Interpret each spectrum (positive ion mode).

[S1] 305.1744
    95.086: 166 [C7H11+]
    107.086: 159 [C8H11+]
    109.065: 213 [C7H9O+]
    119.086: 139 [C9H11+]
    121.101: 150
    147.080: 142 [C10H11O+]
    151.075: 273 [C9H11O2+]
    157.101: 143 [C12H13+]
    159.117: 152 [C12H15+]
    187.112: 157 [C13H15O+]
    227.143: 257 [C16H19O+ (loss of C2H6O3)]
    231.101: 164 [C14H15O3+ (loss of C4H10O)]
    245.154: 213 [C16H21O2+ (loss of C2H4O2)]
    259.168: 146
    269.154: 191 [C18H21O2+ (loss of 2 H2O)]
    287.129: 176
    287.165: 467 [C18H23O3+ (loss of H2O)]
    305.174: 999 [C18H25O4+ precursor]
Level 3: related to the [M+H]+ ion of parthenolide, C=C1C(=O)OC2C1CCC(C)=CCCC1(C)OC21, with +C3H4O (+56.0262 Da). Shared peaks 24, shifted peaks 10. Likely C18H24O4, observed as [M+H]+. The scaffold is a hypothesis. Observed at 6.8 min.

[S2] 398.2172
    83.086: 75 [C6H11+]
    95.050: 48 [C6H7O+]
    107.086: 60 [C8H11+]
    149.060: 55 [C9H9O2+]
    191.071: 121 [C11H11O3+]
    245.118: 61
    259.133: 59
    261.113: 58
    261.149: 89 [C16H21O3+]
    275.165: 52 [C17H23O3+]
    285.149: 69 [C18H21O3+]
    287.128: 166 [C17H19O4+]
    299.165: 74 [C19H23O3+ (loss of CH9NO4)]
    303.159: 703 [C18H23O4+ (loss of C2H9NO3)]
    317.175: 95 [C19H25O4+ (loss of CH7NO3)]
    327.160: 89 [C20H23O4+ (loss of H9NO3)]
    345.169: 833 [C20H25O5+ (loss of 2 H2O + NH3)]
    363.180: 999 [C20H27O6+ (loss of H2O + NH3)]
Ion C20H32NO7+, likely [M+NH4]+ of C20H28O7; structure open. Confidence 0.96. Observed at 6.8 min.

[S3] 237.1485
    93.070: 46 [C7H9+]
    107.086: 46 [C8H11+]
    109.065: 52 [C7H9O+]
    119.086: 52 [C9H11+]
    121.065: 61 [C8H9O+]
    121.101: 48
    131.086: 45 [C10H11+]
    135.080: 67
    137.060: 49 [C8H9O2+]
    137.096: 63 [C9H13O+]
    159.117: 263 [C12H15+ (loss of C2H6O3)]
    163.076: 70
    173.133: 45 [C13H17+ (loss of CH2O2 + H2O)]
    177.128: 100 [C12H17O+ (loss of C2H4O2)]
    179.107: 132 [C11H15O2+ (loss of C3H6O)]
    181.086: 121
    219.138: 128 [C14H19O2+ (loss of H2O)]
    237.148: 999 [C14H21O3+ precursor]
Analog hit: Dihydroartemisinin | CC1CCC2C(C)C(O)OC3OC4(C)CCC1C32OO4 | [M+H-2H2O]+ | delta -12.0000 | -C. (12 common, 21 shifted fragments) That gives C14H21O3+. The formula is firmer than the structure. Observed at 6.8 min.

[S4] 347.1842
    81.071: 65 [C6H9+]
    93.071: 58 [C7H9+]
    95.086: 57 [C7H11+]
    105.070: 70 [C8H9+]
    107.086: 61 [C8H11+]
    109.065: 57 [C7H9O+]
    119.086: 89 [C9H11+]
    121.102: 57
    135.081: 52
    145.101: 76
    151.076: 51 [C9H11O2+]
    161.097: 63 [C11H13O+]
    173.096: 58 [C12H13O+]
    283.170: 77 [C19H23O2+ (loss of CH2O2 + H2O)]
    311.165: 66 [C20H23O3+ (loss of 2 H2O)]
    329.139: 66
    329.175: 187 [C20H25O4+ (loss of H2O)]
    347.184: 999 [C20H27O5+ precursor]
Composition C20H27O5+; not identified further. Confidence 0.92. Observed at 6.8 min.

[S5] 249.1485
    93.070: 143 [C7H9+]
    95.050: 145 [C6H7O+]
    107.086: 142 [C8H11+]
    119.086: 170 [C9H11+]
    121.101: 178
    123.081: 181
    145.101: 193
    147.080: 161 [C10H11O+]
    149.096: 223 [C10H13O+]
    157.101: 131 [C12H13+ (loss of C3H8O3)]
    167.107: 780 [C10H15O2+ (loss of C5H6O)]
    175.075: 140 [C11H11O2+ (loss of C4H10O)]
    185.133: 151 [C14H17+ (loss of CH2O2 + H2O)]
    189.127: 398 [C13H17O+ (loss of C2H4O2)]
    203.143: 167 [C14H19O+ (loss of CH2O2)]
    213.127: 519 [C15H17O+ (loss of 2 H2O)]
    231.138: 440 [C15H19O2+ (loss of H2O)]
    249.148: 999 [C15H21O3+ precursor]
Ion C15H21O3+, likely [M+H]+ of C15H20O3; structure open. Confidence 0.78. Observed at 6.8 min.

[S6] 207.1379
    85.029: 354 [C4H5O2+]
    105.070: 297 [C8H9+]
    107.086: 202 [C8H11+]
    109.065: 195 [C7H9O+ (loss of C6H10O)]
    119.086: 366 [C9H11+ (loss of C4H8O2)]
    121.101: 243
    123.081: 177
    123.117: 208 [C9H15+ (loss of C4H4O2)]
    133.101: 232
    147.080: 242 [C10H11O+ (loss of C3H8O)]
    147.117: 433 [C11H15+ (loss of C2H4O2)]
    149.096: 592 [C10H13O+ (loss of C3H6O)]
    161.096: 366 [C11H13O+ (loss of C2H6O)]
    161.133: 241 [C12H17+ (loss of CH2O2)]
    165.127: 178 [C11H17O+ (loss of C2H2O)]
    189.091: 225
    189.127: 613 [C13H17O+ (loss of H2O)]
    207.138: 999 [C13H19O2+ precursor]
Composition C13H19O2+; not identified further. Confidence 1.00. Observed at 6.8 min.

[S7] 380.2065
    219.102: 244 [C13H15O3+]
    231.102: 96 [C14H15O3+]
    231.137: 58
    233.117: 108 [C14H17O3+]
    241.123: 56
    243.138: 95 [C16H19O2+]
    257.154: 111 [C17H21O2+]
    259.133: 326 [C16H19O3+]
    261.112: 357 [C15H17O4+]
    267.138: 65 [C18H19O2+]
    285.148: 314 [C18H21O3+ (loss of C2H9NO3)]
    287.128: 758 [C17H19O4+ (loss of C3H11NO2)]
    299.165: 99 [C19H23O3+ (loss of CH7NO3)]
    303.159: 389 [C18H23O4+ (loss of C2H7NO2)]
    317.175: 64 [C19H25O4+ (loss of CH5NO2)]
    327.159: 152 [C20H23O4+ (loss of 2 H2O + NH3)]
    345.170: 999 [C20H25O5+ (loss of H2O + NH3)]
    363.180: 79 [C20H27O6+ (loss of NH3)]
Ion C20H30NO6+, likely [M+NH4]+ of C20H26O6; structure open. Confidence 0.99. Observed at 6.8 min.

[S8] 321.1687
    93.071: 69 [C7H9+]
    95.086: 69 [C7H11+]
    105.070: 72 [C8H9+]
    109.065: 74 [C7H9O+]
    109.101: 87
    119.086: 67 [C9H11+]
    121.065: 225 [C8H9O+]
    135.080: 61
    145.101: 71
    149.096: 64 [C10H13O+]
    159.117: 61 [C12H15+]
    243.139: 73 [C16H19O2+ (loss of C2H6O3)]
    257.154: 76 [C17H21O2+ (loss of CH2O2 + H2O)]
    261.149: 79 [C16H21O3+ (loss of C2H4O2)]
    275.165: 65 [C17H23O3+ (loss of CH2O2)]
    285.149: 84 [C18H21O3+ (loss of 2 H2O)]
    303.159: 219 [C18H23O4+ (loss of H2O)]
    321.168: 999 [C18H25O5+ precursor]
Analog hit: artemisinin | CC1CCC2C(C)C(=O)OC3OC4(C)CCC1C32OO4 | [M+H-H2O]+ | delta +56.0262 | +C3H4O. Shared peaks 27, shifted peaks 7. Ion formula C18H25O5+. The scaffold is a hypothesis. Observed at 6.9 min.

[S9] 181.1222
    79.055: 32 [C6H7+]
    83.050: 47 [C5H7O+ (loss of C6H10O)]
    93.070: 59 [C7H9+ (loss of C4H8O2)]
    95.050: 25 [C6H7O+ (loss of C5H10O)]
    97.065: 32 [C6H9O+ (loss of C5H8O)]
    107.086: 64 [C8H11+ (loss of C3H6O2)]
    111.969: 23
    121.065: 41 [C8H9O+ (loss of C3H8O)]
    121.101: 113
    123.081: 83
    125.060: 136 [C7H9O2+ (loss of C4H8)]
    135.081: 75
    135.117: 48 [C10H15+ (loss of CH2O2)]
    139.112: 87 [C9H15O+ (loss of C2H2O)]
    145.101: 57
    163.075: 39
    163.112: 180 [C11H15O+ (loss of H2O)]
    181.122: 999 [C11H17O2+ precursor]
Composition C11H17O2+; not identified further. Confidence 1.00. Observed at 6.9 min.

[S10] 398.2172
    83.086: 62 [C6H11+]
    95.086: 65 [C7H11+]
    97.065: 61 [C6H9O+]
    107.086: 61 [C8H11+]
    109.065: 61 [C7H9O+]
    149.060: 58 [C9H9O2+]
    191.071: 100 [C11H11O3+]
    257.154: 58 [C17H21O2+]
    261.149: 105 [C16H21O3+]
    285.148: 69 [C18H21O3+]
    287.129: 128 [C17H19O4+]
    299.165: 85 [C19H23O3+ (loss of CH9NO4)]
    303.159: 657 [C18H23O4+ (loss of C2H9NO3)]
    317.175: 112 [C19H25O4+ (loss of CH7NO3)]
    335.184: 93
    345.170: 830 [C20H25O5+ (loss of 2 H2O + NH3)]
    363.180: 999 [C20H27O6+ (loss of H2O + NH3)]
    381.192: 73 [C20H29O7+ (loss of NH3)]
Ion C20H32NO7+, likely [M+NH4]+ of C20H28O7; structure open. Confidence 0.95. Observed at 6.9 min.

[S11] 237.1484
    93.071: 87 [C7H9+]
    107.086: 86 [C8H11+]
    109.065: 86 [C7H9O+]
    119.086: 96 [C9H11+]
    121.065: 86 [C8H9O+]
    121.101: 105
    133.101: 91
    135.080: 136
    137.096: 90 [C9H13O+]
    159.117: 276 [C12H15+ (loss of C2H6O3)]
    163.075: 113 [C10H11O2+ (loss of C4H10O)]
    177.091: 92 [C11H13O2+ (loss of C3H8O)]
    177.128: 172 [C12H17O+ (loss of C2H4O2)]
    179.106: 133 [C11H15O2+ (loss of C3H6O)]
    181.086: 94 [C10H13O3+ (loss of C4H8)]
    191.143: 91 [C13H19O+ (loss of CH2O2)]
    219.138: 236 [C14H19O2+ (loss of H2O)]
    237.148: 999 [C14H21O3+ precursor]
Formula C14H20O3 ([M+H]+), rings plus double bonds: 5. No structure assigned. Observed at 6.9 min.

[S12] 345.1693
    177.055: 175 [C10H9O3+]
    205.122: 115 [C13H17O2+]
    219.102: 582 [C13H15O3+]
    231.102: 185 [C14H15O3+]
    231.137: 161
    233.117: 260 [C14H17O3+]
    241.122: 130 [C16H17O2+]
    243.138: 143 [C16H19O2+]
    245.117: 108 [C15H17O3+]
    257.153: 184 [C17H21O2+ (loss of C3H4O3)]
    259.133: 649 [C16H19O3+ (loss of C4H6O2)]
    261.112: 547 [C15H17O4+ (loss of C5H8O)]
    267.138: 146 [C18H19O2+ (loss of C2H6O3)]
    285.148: 451 [C18H21O3+ (loss of C2H4O2)]
    287.128: 921 [C17H19O4+ (loss of C3H6O)]
    303.159: 376 [C18H23O4+ (loss of C2H2O)]
    327.159: 156 [C20H23O4+ (loss of H2O)]
    345.168: 999 [C20H25O5+ precursor]
Composition C20H25O5+; not identified further. Confidence 1.00. Observed at 6.9 min.

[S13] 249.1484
    105.070: 159 [C8H9+]
    107.086: 173 [C8H11+]
    119.086: 212 [C9H11+]
    121.102: 161
    123.081: 154
    133.102: 158
    143.086: 149 [C11H11+]
    145.101: 226
    147.081: 157 [C10H11O+]
    167.106: 193 [C10H15O2+ (loss of C5H6O)]
    185.132: 218 [C14H17+ (loss of CH2O2 + H2O)]
    189.127: 791 [C13H17O+ (loss of C2H4O2)]
    195.117: 190 [C15H15+ (loss of 3 H2O)]
    203.143: 190 [C14H19O+ (loss of CH2O2)]
    213.127: 725 [C15H17O+ (loss of 2 H2O)]
    231.102: 150
    231.138: 655 [C15H19O2+ (loss of H2O)]
    249.148: 999 [C15H21O3+ precursor]
Composition C15H21O3+; not identified further. Confidence 1.00. Observed at 6.9 min.

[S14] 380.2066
    205.122: 55 [C13H17O2+]
    213.091: 41
    219.102: 241 [C13H15O3+]
    231.102: 94 [C14H15O3+]
    231.137: 55
    233.117: 90 [C14H17O3+]
    243.138: 70 [C16H19O2+]
    245.117: 53 [C15H17O3+]
    257.154: 93 [C17H21O2+]
    259.133: 291 [C16H19O3+]
    261.112: 367 [C15H17O4+]
    267.138: 64 [C18H19O2+]
    285.148: 306 [C18H21O3+ (loss of C2H9NO3)]
    287.128: 810 [C17H19O4+ (loss of C3H11NO2)]
    299.164: 51 [C19H23O3+ (loss of CH7NO3)]
    303.159: 375 [C18H23O4+ (loss of C2H7NO2)]
    327.159: 90 [C20H23O4+ (loss of 2 H2O + NH3)]
    345.170: 999 [C20H25O5+ (loss of H2O + NH3)]
Ion C20H30NO6+, likely [M+NH4]+ of C20H26O6; structure open. Confidence 0.99. Observed at 6.9 min.

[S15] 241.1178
    107.086: 112 [C8H11+]
    121.101: 166
    123.081: 116
    135.117: 96 [C10H15+]
    149.071: 223 [C8H9N2O+ (loss of C3H8O3)]
    151.087: 223 [C8H11N2O+ (loss of C3H6O3)]
    159.117: 105
    161.096: 88
    163.087: 440 [C9H11N2O+ (loss of C2H6O3)]
    163.111: 137
    177.128: 168
    181.098: 97 [C9H13N2O2+ (loss of C2H4O2)]
    205.122: 173
    208.084: 255 [C10H12N2O3+•]
    211.108: 94 [C10H15N2O3+ (loss of CH2O)]
    223.108: 999 [C11H15N2O3+ (loss of H2O)]
    223.133: 222
    241.119: 97 [C11H17N2O4+ precursor]
Ion C11H17N2O4+, likely [M+H]+ of C11H16N2O4; structure open. Confidence 0.98. Observed at 6.9 min.

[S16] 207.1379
    85.029: 399 [C4H5O2+]
    105.070: 277 [C8H9+]
    107.086: 250 [C8H11+]
    119.086: 400 [C9H11+ (loss of C4H8O2)]
    121.102: 170
    123.081: 191
    123.117: 258 [C9H15+ (loss of C4H4O2)]
    133.101: 219
    147.081: 252 [C10H11O+ (loss of C3H8O)]
    147.117: 374 [C11H15+ (loss of C2H4O2)]
    149.096: 398 [C10H13O+ (loss of C3H6O)]
    151.075: 178 [C9H11O2+ (loss of C4H8)]
    161.096: 223 [C11H13O+ (loss of C2H6O)]
    161.132: 252 [C12H17+ (loss of CH2O2)]
    165.127: 191 [C11H17O+ (loss of C2H2O)]
    171.117: 368 [C13H15+ (loss of 2 H2O)]
    189.127: 623 [C13H17O+ (loss of H2O)]
    207.138: 999 [C13H19O2+ precursor]
Composition C13H19O2+; not identified further. Confidence 0.99. Observed at 7.0 min.

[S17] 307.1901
    81.071: 43 [C6H9+]
    93.070: 41 [C7H9+]
    95.086: 44 [C7H11+]
    107.086: 42 [C8H11+]
    109.065: 99 [C7H9O+]
    119.086: 46 [C9H11+]
    123.081: 132
    145.101: 49
    151.075: 999 [C9H11O2+]
    171.117: 63 [C13H15+]
    189.127: 252 [C13H17O+]
    207.138: 399 [C13H19O2+]
    231.138: 58 [C15H19O2+ (loss of C3H8O2)]
    249.148: 63 [C15H21O3+ (loss of C3H6O)]
    271.169: 60 [C18H23O2+ (loss of 2 H2O)]
    289.143: 50
    289.180: 138 [C18H25O3+ (loss of H2O)]
    307.190: 305 [C18H27O4+ precursor]
Composition C18H27O4+; not identified further. Confidence 1.00. Observed at 7.0 min.

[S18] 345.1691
    81.070: 63 [C6H9+]
    95.050: 56 [C6H7O+]
    95.086: 67 [C7H11+]
    105.070: 62 [C8H9+]
    219.102: 195 [C13H15O3+]
    231.101: 64 [C14H15O3+]
    231.137: 62 [C15H19O2+]
    233.118: 79 [C14H17O3+]
    243.138: 59 [C16H19O2+]
    257.154: 63 [C17H21O2+ (loss of C3H4O3)]
    259.133: 190 [C16H19O3+ (loss of C4H6O2)]
    261.112: 153 [C15H17O4+ (loss of C5H8O)]
    285.149: 178 [C18H21O3+ (loss of C2H4O2)]
    287.128: 348 [C17H19O4+ (loss of C3H6O)]
    299.165: 95 [C19H23O3+ (loss of CH2O2)]
    303.159: 92 [C18H23O4+ (loss of C2H2O)]
    327.159: 139 [C20H23O4+ (loss of H2O)]
    345.168: 999 [C20H25O5+ precursor]
Composition C20H25O5+; not identified further. Confidence 1.00. Observed at 7.0 min.

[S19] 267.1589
    93.070: 247 [C7H9+]
    107.086: 245 [C8H11+]
    109.065: 267 [C7H9O+]
    109.102: 272 [C8H13+]
    119.086: 403 [C9H11+]
    123.081: 354
    151.075: 473 [C9H11O2+]
    165.091: 244 [C10H13O2+]
    185.132: 258 [C14H17+ (loss of CH6O4)]
    189.127: 351 [C13H17O+ (loss of C2H6O3)]
    193.086: 349 [C11H13O3+ (loss of C4H10O)]
    203.143: 339 [C14H19O+ (loss of CH2O2 + H2O)]
    207.138: 310 [C13H19O2+ (loss of C2H4O2)]
    213.128: 256 [C15H17O+ (loss of 3 H2O)]
    221.153: 264
    231.138: 480 [C15H19O2+ (loss of 2 H2O)]
    249.149: 945 [C15H21O3+ (loss of H2O)]
    267.158: 999 [C15H23O4+ precursor]
Composition C15H23O4+; not identified further. Class: Prenol lipids. Confidence 1.00. Observed at 7.0 min.

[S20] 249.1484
    93.070: 116 [C7H9+]
    95.050: 140 [C6H7O+]
    105.070: 146 [C8H9+]
    109.029: 257 [C6H5O2+]
    119.086: 189 [C9H11+]
    121.101: 124
    123.081: 121
    147.080: 156 [C10H11O+]
    161.096: 157 [C11H13O+ (loss of C4H8O2)]
    167.107: 170 [C10H15O2+ (loss of C5H6O)]
    185.133: 298 [C14H17+ (loss of CH2O2 + H2O)]
    189.091: 143 [C12H13O2+ (loss of C3H8O)]
    189.127: 319 [C13H17O+ (loss of C2H4O2)]
    193.086: 130 [C11H13O3+ (loss of C4H8)]
    203.143: 205 [C14H19O+ (loss of CH2O2)]
    213.127: 315 [C15H17O+ (loss of 2 H2O)]
    231.138: 543 [C15H19O2+ (loss of H2O)]
    249.148: 999 [C15H21O3+ precursor]
Composition C15H21O3+; not identified further. Class: Prenol lipids. Confidence 1.00. Observed at 7.0 min.

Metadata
Source given for the study: environmental samples
Acquired on: Q Exactive
Material: seawater dissolved organic matter
Method: DDA acquisition, positive mode
Data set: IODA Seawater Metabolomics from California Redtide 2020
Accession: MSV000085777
